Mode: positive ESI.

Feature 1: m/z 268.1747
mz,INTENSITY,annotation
73.0288,891,C3H5O2+ (loss of C8H21NO4)
81.0702,79,C6H9+ (loss of C5H17NO6)
83.0859,88,C6H11+ (loss of C5H15NO6)
89.0600,999,C4H9O2+ (loss of C7H17NO4)
95.0854,86,C7H11+ (loss of C4H15NO6)
109.1010,75,C8H13+ (loss of C3H13NO6)
119.0856,74,C9H11+ (loss of C2H15NO6)
133.0862,490,C6H13O3+ (loss of C5H13NO3)
136.0621,350,
195.1228,94,C8H19O5+ (loss of C3H7NO)
Assignment: Ion C11H26NO6+, likely [M+NH4]+ of C11H22O6; structure open. Elutes at 0.1 min.
Chance of each structure for C11H22O6 [M+NH4]+: CCOCCOCCOCCOCCOC=O (in silico) 0.10; 3-[2-[2-[2-(2-hydroxyethoxy)ethoxy]ethoxy]ethoxy]propanal, O=CCCOCCOCCOCCOCCO 0.09; 2-[2-[2-[2-(oxiran-2-ylmethoxy)ethoxy]ethoxy]ethoxy]ethanol, OCCOCCOCCOCCOCC1CO1 0.04; something else 0.77

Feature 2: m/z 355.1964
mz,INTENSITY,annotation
54.0812,42,
73.0288,827,C3H5O2+
89.0599,999,C4H9O2+
90.9768,92,
91.0576,75,
105.0109,55,
133.0861,556,C6H13O3+
161.0962,68,C11H13O+ (loss of C4H18O8)
177.1112,72,C8H17O4+ (loss of C7H14O5)
283.1750,84,C12H27O7+ (loss of C3H4O2)
Assignment: Ion C15H31O9+, likely [M+H]+ of C15H30O9; structure open. Class: Carboxylic acids and derivatives. Elutes at 0.1 min.
Chance of each structure for C15H30O9 [M+H]+: O=COCCOCCOCCOCCOCCOCCOCCO (in silico) 0.22; something else 0.78

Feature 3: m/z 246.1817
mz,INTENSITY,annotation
70.0655,272,C4H8N+ (loss of C7H16N2O3)
72.0812,790,C4H10N+ (loss of C7H14N2O3)
84.0810,999,C5H10N+ (loss of C6H14N2O3)
86.0966,195,C5H12N+ (loss of C6H12N2O3)
129.1024,273,C6H13N2O+ (loss of C5H11NO2)
147.0766,187,C5H11N2O3+ (loss of C6H13N)
147.1130,190,C6H15N2O2+ (loss of C5H9NO)
148.0606,219,
229.1546,141,C11H21N2O3+ (loss of NH3)
246.1812,280,C11H24N3O3+ precursor
Assignment: Ion C11H24N3O3+, likely [M+H]+ of C11H23N3O3; structure open. Class: Carboxylic acids and derivatives. Elutes at 0.3 min.
Chance of each structure for C11H23N3O3 [M+H]+: Valyllysine, CC(C)C(N)C(=O)NC(CCCCN)C(=O)O 0.39; Lysylvaline, CC(C)C(NC(=O)C(N)CCCCN)C(=O)O 0.05; something else 0.56

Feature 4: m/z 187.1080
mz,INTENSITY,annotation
70.0655,984,C4H8N+ (loss of C4H7NO3)
72.0811,331,C4H10N+ (loss of C4H5NO3)
84.0446,104,C4H6NO+ (loss of C4H9NO2)
84.0810,190,C5H10N+ (loss of C3H5NO3)
100.0758,235,C5H10NO+ (loss of C3H5NO2)
116.0707,999,C5H10NO2+ (loss of C3H5NO)
128.0707,219,C6H10NO2+ (loss of C2H5NO)
142.0865,103,C7H12NO2+ (loss of CH3NO)
171.1494,126,
187.1078,331,C8H15N2O3+ precursor
Assignment: Ion formula C8H15N2O3+; adduct and structure open. Class: Carboxylic acids and derivatives. Elutes at 0.3 min.

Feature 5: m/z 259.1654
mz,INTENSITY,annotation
70.0655,188,C4H8N+ (loss of C8H15NO4)
71.0496,119,C4H7O+ (loss of C8H16N2O3)
84.0810,999,C5H10N+ (loss of C7H13NO4)
86.0967,212,C5H12N+ (loss of C7H11NO4)
104.1071,176,C5H14NO+ (loss of C7H9NO3)
116.0707,84,C5H10NO2+ (loss of C7H13NO2)
129.1024,271,C6H13N2O+ (loss of C6H10O3)
130.0865,580,C6H12NO2+ (loss of C6H11NO2)
147.1130,413,C6H15N2O2+ (loss of C6H8O2)
259.1655,496,C12H23N2O4+ precursor
Assignment: Ion formula C12H23N2O4+; adduct and structure open. Class: Carboxylic acids and derivatives. Elutes at 0.3 min.

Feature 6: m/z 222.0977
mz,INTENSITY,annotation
70.0656,265,C4H8N+ (loss of C4H8O6)
74.0604,506,C3H8NO+ (loss of C5H8O5)
84.0810,352,C5H10N+ (loss of C3H6O6)
126.0552,501,C6H8NO2+ (loss of C2H8O4)
138.0552,801,C7H8NO2+ (loss of CH8O4)
144.0658,401,C6H10NO3+ (loss of C2H6O3)
158.0816,455,C7H12NO3+ (loss of CH2O2 + H2O)
168.0658,272,C8H10NO3+ (loss of 3 H2O)
186.0764,999,C8H12NO4+ (loss of 2 H2O)
204.0871,880,C8H14NO5+ (loss of H2O)
Assignment: Ion C8H16NO6+, likely [M+H]+ of C8H15NO6; structure open. Class: Organooxygen compounds. Elutes at 0.3 min.
Chance of each structure for C8H15NO6 [M+H]+: N-Acetyl-D-Mannosamine, CC(=O)NC(C=O)C(O)C(O)C(O)CO 0.11; N-acetylglucosamine, CC(=O)NC1C(O)OC(CO)C(O)C1O 0.10; CN(C=O)C1C(O)OC(CO)C(O)C1O 0.04; something else 0.75

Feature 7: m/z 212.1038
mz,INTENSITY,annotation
70.0655,999,C4H8N+ (loss of C5H6N2O3)
84.0810,249,C5H10N+ (loss of C4H4N2O3)
109.0762,170,C6H9N2+ (loss of C3H5NO3)
110.0715,253,C5H8N3+ (loss of C4H6O3)
116.0708,260,C5H10NO2+ (loss of C4H4N2O)
124.0871,732,C6H10N3+ (loss of C3H4O3)
166.0978,400,C8H12N3O+ (loss of CH2O2)
170.0927,320,C7H12N3O2+ (loss of C2H2O)
195.0759,150,C9H11N2O3+ (loss of NH3)
212.1034,297,C9H14N3O3+ precursor
Assignment: Ion C9H14N3O3+, likely [M+H]+ of C9H13N3O3; structure open. Class: Carboxylic acids and derivatives. Elutes at 0.3 min.

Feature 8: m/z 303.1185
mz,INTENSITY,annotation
70.0655,114,C4H8N+
72.0812,169,C4H10N+
84.0810,358,C5H10N+
176.0708,158,C10H10NO2+ (loss of C2H9NO5)
194.0814,297,C10H12NO3+ (loss of C2H7NO4)
221.0924,134,C11H13N2O3+ (loss of CH6O4)
239.1029,134,C11H15N2O4+ (loss of CH2O2 + H2O)
257.1134,999,C11H17N2O5+ (loss of CH2O2)
258.1167,139,
303.1183,482,C12H19N2O7+ precursor
Assignment: Ion C12H19N2O7+, likely [M+H]+ of C12H18N2O7; structure open. Class: Carboxylic acids and derivatives. Elutes at 0.4 min.

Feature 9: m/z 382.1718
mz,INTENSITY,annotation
72.0812,167,C4H10N+
73.0288,148,C3H5O2+
84.0810,186,C5H10N+
86.0967,167,C5H12N+
186.1128,345,C9H16NO3+ (loss of C6H12O7)
204.1234,145,C9H18NO4+ (loss of C6H10O6)
214.1078,154,C10H16NO4+ (loss of C5H12O6)
232.1184,999,C10H18NO5+ (loss of C5H10O5)
297.1444,162,
364.1606,150,C15H26NO9+ (loss of H2O)
Assignment: Ion C15H28NO10+, likely [M+H]+ of C15H27NO10; structure open. Class: Carboxylic acids and derivatives. Elutes at 0.4 min.

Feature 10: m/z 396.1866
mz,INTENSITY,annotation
73.0288,134,C3H5O2+
86.0966,166,C5H12N+
132.1020,66,C6H14NO2+
200.1283,414,C10H18NO3+ (loss of C6H12O7)
218.1390,147,C10H20NO4+ (loss of C6H10O6)
228.1233,189,C11H18NO4+ (loss of C5H12O6)
246.1337,999,C11H20NO5+ (loss of C5H10O5)
247.1370,128,
332.1703,58,C15H26NO7+ (loss of CH2O2 + H2O)
378.1761,121,C16H28NO9+ (loss of H2O)
Assignment: Ion C16H30NO10+, likely [M+H]+ of C16H29NO10; structure open. Elutes at 0.4 min.

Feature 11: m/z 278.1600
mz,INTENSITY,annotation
70.0655,999,C4H8N+
84.0809,95,C5H10N+ (loss of C7H14O6)
86.0966,151,C5H12N+ (loss of C7H12O6)
104.0529,95,
133.0319,85,
145.0735,104,
150.0585,146,
214.1440,345,C11H20NO3+ (loss of CH2O2 + H2O)
242.1389,269,C12H20NO4+ (loss of 2 H2O)
260.1492,380,C12H22NO5+ (loss of H2O)
Assignment: Best ion formula, uncertain: C12H24NO6+. Elutes at 0.5 min.

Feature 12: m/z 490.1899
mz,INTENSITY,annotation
72.0812,280,C4H10N+
84.0810,260,C5H10N+
85.0286,208,C4H5O2+
86.0966,449,C5H12N+
120.0809,446,
166.0865,413,C9H12NO2+
244.0967,266,C14H14NO3+
264.1230,269,C14H18NO4+
292.1178,571,C15H18NO5+ (loss of C6H14O7)
310.1282,999,C15H20NO6+ (loss of C6H12O6)
Assignment: Ion C21H32NO12+, likely [M+H]+ of C21H31NO12; structure open. Elutes at 0.6 min.
Chance of each structure for C21H31NO12 [M+H]+: O=C(O)C(Cc1ccccc1)NCC1(O)OCC(O)C(OC2OC(CO)C(O)C(O)C2O)C1O 0.19; O=C(O)C(Cc1ccccc1)NCC1(O)OC(CO)C(OC2OC(CO)C(O)C(O)C2O)C1O (in silico) 0.05; something else 0.76

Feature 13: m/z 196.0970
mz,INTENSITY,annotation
84.0810,60,C5H10N+ (loss of C5H4O3)
86.0967,53,
89.0599,300,C4H9O2+ (loss of C6H5NO)
96.0445,631,C5H6NO+ (loss of C5H8O2)
120.0810,51,
133.0860,65,
136.0760,87,C8H10NO+ (loss of C2H4O2)
137.0600,46,C8H9O2+ (loss of C2H5NO)
178.0864,40,C10H12NO2+ (loss of H2O)
196.0971,999,C10H14NO3+ precursor
Assignment: Ion formula C10H14NO3+; adduct and structure open. Elutes at 0.6 min.

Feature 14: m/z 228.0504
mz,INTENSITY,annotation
70.0655,961,
84.0446,288,C4H6NO+ (loss of C5H4O5)
86.0966,242,
133.0319,755,
138.0551,270,C7H8NO2+ (loss of C2H2O4)
139.0391,999,C7H7O3+ (loss of C2H3NO3)
154.0500,457,C7H8NO3+ (loss of C2H2O3)
182.0450,392,C8H8NO4+ (loss of CH2O2)
200.0555,205,C8H10NO5+ (loss of CO)
228.0505,805,C9H10NO6+ precursor
Assignment: Ion formula C9H10NO6+; adduct and structure open. Elutes at 0.6 min.

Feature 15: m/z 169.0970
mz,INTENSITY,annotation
95.0128,163,C5H3O2+ (loss of C3H10N2)
109.0762,82,C6H9N2+ (loss of C2H4O2)
121.0762,169,C7H9N2+ (loss of CH4O2)
124.0395,93,C6H6NO2+ (loss of C2H7N)
124.0758,100,C7H10NO+ (loss of CH3NO)
125.0710,87,C6H9N2O+ (loss of C2H4O)
151.0867,999,C8H11N2O+ (loss of H2O)
152.0710,74,C8H10NO2+ (loss of NH3)
152.0904,85,
169.0974,405,C8H13N2O2+ precursor
Assignment: Ion C8H13N2O2+, likely [M+H]+ of C8H12N2O2; structure open. Class: Diazines. Elutes at 0.6 min.
Chance of each structure for C8H12N2O2 [M+H]+: 2-[5-(2-hydroxyethyl)pyrazin-2-yl]ethanol, OCCc1cnc(CCO)cn1 0.05; Cc1cncc(CC(O)CO)n1 (in silico) 0.04; Cc1cnc(CC(O)CO)cn1 (in silico) 0.04; something else 0.87

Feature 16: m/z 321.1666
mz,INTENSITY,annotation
70.0655,176,C4H8N+
84.0810,208,C5H10N+
86.0966,444,C5H12N+
108.0445,193,C6H6NO+
116.0708,248,C5H10NO2+
132.1021,217,C6H14NO2+ (loss of C7H11NO5)
221.1289,654,C12H17N2O2+ (loss of CH8O5)
255.1343,153,C12H19N2O4+ (loss of CH6O3)
267.1340,999,C13H19N2O4+ (loss of 3 H2O)
268.1372,161,
Assignment: Ion C13H25N2O7+, likely [M+H]+ of C13H24N2O7; structure open. Elutes at 0.7 min.

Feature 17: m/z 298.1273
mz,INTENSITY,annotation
84.0810,196,C5H10N+
120.0809,370,
131.0581,166,
132.0809,141,C9H10N+ (loss of C5H10O6)
166.0865,113,C9H12NO2+ (loss of C5H8O4)
234.1128,750,C13H16NO3+ (loss of CH2O2 + H2O)
235.1164,121,
262.1075,325,C14H16NO4+ (loss of 2 H2O)
280.1178,999,C14H18NO5+ (loss of H2O)
281.1213,172,
Assignment: Ion C14H20NO6+, likely [M+H]+ of C14H19NO6; structure open. Class: Carboxylic acids and derivatives. Elutes at 0.8 min.
Chance of each structure for C14H19NO6 [M+H]+: O=C(O)C(Cc1ccccc1)NCC1(O)OCC(O)C1O 0.24; O=C(O)C(Cc1ccccc1)NCC(=O)C(O)C(O)CO 0.19; something else 0.57

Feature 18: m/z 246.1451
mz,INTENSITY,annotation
70.0655,53,C4H8N+ (loss of C6H12N2O4)
86.0966,999,C5H12N+ (loss of C5H8N2O4)
87.0555,247,C3H7N2O+ (loss of C7H13NO3)
104.0530,120,
115.0503,197,C4H7N2O2+ (loss of C6H13NO2)
116.0707,174,C5H10NO2+ (loss of C5H10N2O2)
132.1021,697,C6H14NO2+ (loss of C4H6N2O2)
143.1180,131,C7H15N2O+ (loss of C3H5NO3)
189.1235,162,C8H17N2O3+ (loss of C2H3NO)
201.1235,100,C9H17N2O3+ (loss of CH3NO)
Assignment: Ion C10H20N3O4+, likely [M+H]+ of C10H19N3O4; structure open. Class: Carboxylic acids and derivatives. Elutes at 0.8 min.
Chance of each structure for C10H19N3O4 [M+H]+: Gly-Gly-Ile, CCC(C)C(NC(=O)CNC(=O)CN)C(=O)O 0.11; Gly-Gly-Leu, CC(C)CC(NC(=O)CNC(=O)CN)C(=O)O 0.07; something else 0.82

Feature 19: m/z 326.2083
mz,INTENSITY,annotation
70.0655,999,C4H8N+
84.0810,893,C5H10N+
86.0967,511,C5H12N+
89.0599,545,
116.0708,288,C5H10NO2+
130.0866,411,C6H12NO2+ (loss of C10H16N2O2)
211.1442,323,C11H19N2O2+ (loss of C5H9NO2)
212.0646,527,
213.1236,925,C10H17N2O3+ (loss of C6H11NO)
326.2080,941,C16H28N3O4+ precursor
Assignment: Ion C16H28N3O4+, likely [M+H]+ of C16H27N3O4; structure open. Class: Polypeptides. Elutes at 0.8 min.
Chance of each structure for C16H27N3O4 [M+H]+: Ile-Pro-Pro, CCC(C)C(N)C(=O)N1CCCC1C(=O)N1CCCC1C(=O)O 0.15; Leu-Pro-Pro, CC(C)CC(N)C(=O)N1CCCC1C(=O)N1CCCC1C(=O)O 0.14; something else 0.71

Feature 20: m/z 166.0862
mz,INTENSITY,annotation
84.9599,795,
102.9704,152,
105.0337,122,C7H5O+ (loss of C2H7NO)
120.0809,999,
120.9810,56,
121.0843,97,
125.9864,34,
131.0494,31,
143.9970,56,
166.0861,70,C9H12NO2+ precursor
Assignment: Ion formula C9H12NO2+; adduct and structure open. May be an in-source fragment. Elutes at 0.9 min.

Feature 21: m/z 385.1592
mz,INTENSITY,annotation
70.0656,290,C4H8N+
72.0812,238,C4H10N+
84.0810,371,C5H10N+
86.0966,369,C5H12N+
112.0507,352,
120.0810,277,
190.0615,352,C11H10O3+•
255.1130,250,C15H15N2O2+ (loss of C2H10O6)
301.1180,999,C16H17N2O4+ (loss of CH8O4)
349.1392,240,C17H21N2O6+ (loss of 2 H2O)
Assignment: Ion C17H25N2O8+, likely [M+H]+ of C17H24N2O8; structure open. Class: Carboxylic acids and derivatives. Elutes at 0.9 min.
Chance of each structure for C17H24N2O8 [M+H]+: O=C(CNCC(=O)C(O)C(O)C(O)CO)NC(Cc1ccccc1)C(=O)O (in silico) 0.09; O=C(CNCC1(O)OC(CO)C(O)C1O)NC(Cc1ccccc1)C(=O)O (in silico) 0.06; something else 0.85

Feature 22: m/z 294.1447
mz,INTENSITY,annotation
70.0655,257,C4H8N+
83.0606,529,C4H7N2+
84.0446,450,C4H6NO+
84.0810,419,C5H10N+
86.0967,335,C5H12N+
120.0810,999,
166.0866,686,C9H12NO2+ (loss of C5H8N2O2)
231.1131,401,C13H15N2O2+ (loss of CH5NO2)
276.1344,828,C14H18N3O3+ (loss of H2O)
277.1147,322,
Assignment: Ion formula C14H20N3O4+; adduct and structure open. Class: Carboxylic acids and derivatives. Elutes at 0.9 min.

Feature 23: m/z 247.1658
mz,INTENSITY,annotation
70.0655,114,C4H8N+ (loss of C7H15NO4)
84.0810,156,C5H10N+ (loss of C6H13NO4)
86.0966,999,C5H12N+ (loss of C6H11NO4)
116.0708,140,C5H10NO2+ (loss of C6H13NO2)
120.0809,148,
134.0813,480,C5H12NO3+ (loss of C6H11NO)
146.0602,102,
188.0708,287,
201.1027,84,
228.0692,71,
Assignment: Ion C11H23N2O4+, likely [M+H]+ of C11H22N2O4; structure open. Class: Carboxylic acids and derivatives. Elutes at 1.0 min.

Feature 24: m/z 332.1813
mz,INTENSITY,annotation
72.0811,495,C4H10N+
86.0966,999,C5H12N+
132.1021,454,C6H14NO2+
149.0600,526,C9H9O2+ (loss of C5H17N3O4)
155.0816,255,C7H11N2O2+ (loss of C7H15NO4)
173.0923,240,C7H13N2O3+ (loss of C7H13NO3)
187.1079,920,C8H15N2O3+ (loss of C6H11NO3)
201.0872,164,C8H13N2O4+ (loss of C6H13NO2)
203.1394,134,C9H19N2O3+ (loss of C5H7NO3)
215.1031,194,C9H15N2O4+ (loss of C5H11NO2)
Assignment: Ion C14H26N3O6+, likely [M+H]+ of C14H25N3O6; structure open. Elutes at 1.0 min.

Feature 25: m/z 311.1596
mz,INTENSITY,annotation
60.0449,40,C2H6NO+
84.0810,207,C5H10N+
86.0966,61,C5H12N+
120.0809,41,
126.0914,55,C7H12NO+ (loss of C8H11NO4)
130.0864,113,C6H12NO2+ (loss of C9H11NO3)
140.0707,212,C7H10NO2+ (loss of C8H13NO3)
166.0864,42,C9H12NO2+ (loss of C6H11NO3)
269.1495,49,C13H21N2O4+ (loss of C2H2O)
311.1597,999,C15H23N2O5+ precursor
Assignment: Ion C15H23N2O5+, likely [M+H]+ of C15H22N2O5; structure open. Class: Carboxylic acids and derivatives. Elutes at 1.0 min.
Chance of each structure for C15H22N2O5 [M+H]+: COc1cn(CCCCC(NC(C)=O)C(=O)O)c(C)cc1=O (in silico) 0.07; CCc1c(O)c(=O)ccn1CCCCC(NC(C)=O)C(=O)O (in silico) 0.03; something else 0.90

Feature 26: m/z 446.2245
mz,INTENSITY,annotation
70.0655,381,C4H8N+
72.0811,601,C4H10N+
84.0446,399,C4H6NO+
84.0810,239,C5H10N+
86.0966,999,C5H12N+
101.0711,409,C4H9N2O+
102.0551,474,C4H8NO2+
132.1020,292,C6H14NO2+
201.1237,302,C9H17N2O3+
243.1336,319,C11H19N2O4+
Assignment: Ion formula C18H32N5O8+; adduct and structure open. This ion alone may not settle the call. Elutes at 1.1 min.

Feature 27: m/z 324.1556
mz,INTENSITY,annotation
70.0655,274,C4H8N+
74.0604,367,C3H8NO+
84.0810,342,C5H10N+
86.0602,392,C4H8NO+
86.0966,304,C5H12N+
113.0710,365,C5H9N2O+
120.0809,999,
131.0816,677,C5H11N2O2+ (loss of C10H11NO3)
159.0767,471,C6H11N2O3+ (loss of C9H11NO2)
166.0864,969,C9H12NO2+ (loss of C6H10N2O3)
Assignment: Ion formula C15H22N3O5+; adduct and structure open. Class: Carboxylic acids and derivatives. Elutes at 1.2 min.

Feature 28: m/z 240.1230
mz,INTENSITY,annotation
55.0548,113,C4H7+ (loss of C8H11NO4)
84.0810,83,C5H10N+ (loss of C7H8O4)
89.0598,387,C4H9O2+ (loss of C8H9NO2)
101.0598,168,C5H9O2+ (loss of C7H9NO2)
127.0390,77,C6H7O3+ (loss of C6H11NO)
133.0859,128,C6H13O3+ (loss of C6H5NO)
140.0707,458,C7H10NO2+ (loss of C5H8O2)
163.0751,76,C10H11O2+ (loss of C2H7NO2)
195.1236,86,
240.1231,999,C12H18NO4+ precursor
Assignment: Ion formula C12H18NO4+; adduct and structure open. Elutes at 1.2 min.

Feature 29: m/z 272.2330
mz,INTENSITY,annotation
70.0655,175,C4H8N+
72.0811,247,C4H10N+
84.0810,267,C5H10N+ (loss of C9H20N2O2)
86.0966,356,C5H12N+ (loss of C9H18N2O2)
100.0758,871,C5H10NO+ (loss of C9H20N2O)
124.1120,67,C8H14N+ (loss of C6H16N2O2)
129.1024,149,C6H13N2O+ (loss of C8H17NO)
142.1228,255,C8H16NO+ (loss of C6H14N2O)
156.1385,133,C9H18NO+ (loss of C5H12N2O)
272.2332,999,C14H30N3O2+ precursor
Assignment: Ion C14H30N3O2+, likely [M+H]+ of C14H29N3O2; structure open. Elutes at 1.3 min.

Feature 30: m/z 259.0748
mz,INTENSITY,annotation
72.0811,147,C4H10N+ (loss of C6H5NO4S)
84.0810,258,C5H10N+ (loss of C5H5NO4S)
86.0966,229,C5H12N+ (loss of C5H3NO4S)
129.1023,136,C6H13N2O+ (loss of C4H2O3S)
142.0323,999,C6H8NOS+ (loss of C4H7NO3)
164.0708,93,C9H10NO2+ (loss of CH5NO2S)
170.0272,144,C7H8NO2S+ (loss of C3H7NO2)
232.0721,133,
241.0644,294,C10H13N2O3S+ (loss of H2O)
259.0751,96,C10H15N2O4S+ precursor
Assignment: Ion C10H15N2O4S+, likely [M+H]+ of C10H14N2O4S; structure open. Class: Carboxylic acids and derivatives. Elutes at 1.3 min.

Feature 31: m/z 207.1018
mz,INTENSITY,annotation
84.9599,231,
91.0543,180,C7H7+ (loss of C5H8O3)
105.0700,278,C8H9+ (loss of C4H6O3)
119.0857,497,C9H11+ (loss of C3H4O3)
129.0701,284,C10H9+ (loss of C2H6O3)
143.0859,317,C11H11+ (loss of CH2O2 + H2O)
147.0806,999,C10H11O+ (loss of C2H4O2)
161.0964,152,C11H13O+ (loss of CH2O2)
189.0908,170,C12H13O2+ (loss of H2O)
207.1012,206,C12H15O3+ precursor
Assignment: Precursor ion composition C12H15O3+; no structure assigned. Elutes at 1.4 min.

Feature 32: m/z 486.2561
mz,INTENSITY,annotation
70.0655,581,C4H8N+
72.0812,81,C4H10N+
84.0810,89,C5H10N+
86.0966,165,C5H12N+
90.0551,88,C3H8NO2+
102.0550,99,C4H8NO2+
143.1180,358,C7H15N2O+
171.1130,155,C8H15N2O2+
187.1079,999,C8H15N2O3+
209.0922,120,C10H13N2O3+
Assignment: Ion C21H36N5O8+, likely [M+H]+ of C21H35N5O8; structure open. Elutes at 1.4 min.

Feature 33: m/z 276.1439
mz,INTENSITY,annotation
70.0655,202,C4H8N+
84.0809,221,C5H10N+ (loss of C7H12O6)
86.0966,260,C5H12N+ (loss of C7H10O6)
88.0395,808,C3H6NO2+ (loss of C9H16O4)
98.0965,255,C6H12N+ (loss of C6H10O6)
144.1021,330,C7H14NO2+ (loss of C5H8O4)
188.0707,544,C11H10NO2+ (loss of CH12O4)
205.0974,312,
230.1391,999,C11H20NO4+ (loss of CH2O2)
231.1130,157,
Assignment: Ion C12H22NO6+, likely [M+H]+ of C12H21NO6; structure open. Class: Carboxylic acids and derivatives. Elutes at 1.5 min.

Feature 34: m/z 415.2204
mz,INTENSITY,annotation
70.0655,999,C4H8N+
72.0812,228,C4H10N+
84.0810,219,C5H10N+
86.0966,476,C5H12N+
110.0714,90,C5H8N3+
116.0707,127,C5H10NO2+
129.1024,141,C6H13N2O+
229.1549,849,C11H21N2O3+ (loss of C7H10N2O4)
230.1584,122,
245.1130,114,C10H17N2O5+ (loss of C8H14N2O2)
Assignment: Ion C18H31N4O7+, likely [M+H]+ of C18H30N4O7; structure open. Elutes at 1.6 min.

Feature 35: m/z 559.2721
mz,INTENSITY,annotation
70.0655,999,C4H8N+
72.0811,299,C4H10N+
84.0809,181,C5H10N+
86.0966,660,C5H12N+
116.0708,120,C5H10NO2+
129.1025,113,C6H13N2O+
136.0758,308,C8H10NO+
217.1186,925,
230.0769,188,C8H12N3O5+
343.1621,154,
Assignment: Ion C23H39N6O10+, likely [M+H]+ of C23H38N6O10; structure open. Class: Polypeptides. Elutes at 1.7 min.

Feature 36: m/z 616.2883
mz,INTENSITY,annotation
70.0655,913,C4H8N+
72.0812,205,C4H10N+
84.0811,161,C5H10N+
86.0966,508,C5H12N+
110.0714,128,C5H8N3+
116.0708,121,C5H10NO2+
172.0718,290,C6H10N3O3+
217.1186,999,
287.0984,532,
372.1886,115,
Assignment: Ion C25H42N7O11+, likely [M+H]+ of C25H41N7O11; structure open. Class: Peptidomimetics. Elutes at 1.7 min.

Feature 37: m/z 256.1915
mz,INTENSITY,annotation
70.0655,41,C4H8N+ (loss of C10H18O3)
84.0810,243,C5H10N+ (loss of C9H16O3)
86.0966,94,C5H12N+ (loss of C9H14O3)
130.0864,103,C6H12NO2+ (loss of C8H14O)
192.1020,166,
193.1058,35,
220.1700,54,C14H22NO+ (loss of 2 H2O)
237.1023,30,
238.1803,122,C14H24NO2+ (loss of H2O)
256.1908,999,C14H26NO3+ precursor
Assignment: Ion formula C14H26NO3+; adduct and structure open. Elutes at 1.8 min.

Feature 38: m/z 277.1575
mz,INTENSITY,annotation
70.0655,500,C4H8N+
72.0811,136,
84.0810,111,C5H10N+ (loss of C7H15NO3S)
86.0966,197,C5H12N+ (loss of C7H13NO3S)
110.0715,61,
118.0686,999,C5H12NS+ (loss of C7H13NO3)
119.0726,55,
120.0808,148,
231.1131,59,
277.1581,200,C12H25N2O3S+ precursor
Assignment: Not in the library, but it fragments like Met-Leu (CSCCC(N)C(=O)NC(CC(C)C)C(=O)O) offset by +14.0157 = +CH2. Formula C12H24N2O3S, [M+H]+. The formula is firmer than the structure. Elutes at 1.8 min.

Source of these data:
Sample origin: Mus musculus
Acquired on: QExactive
Study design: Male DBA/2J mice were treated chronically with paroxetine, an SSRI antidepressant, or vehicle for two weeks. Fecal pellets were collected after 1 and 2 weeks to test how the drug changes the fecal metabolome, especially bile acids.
Strain: DBA/2J
Material: feces
Time: 1 week
Study: Mouse Paroxetine administration
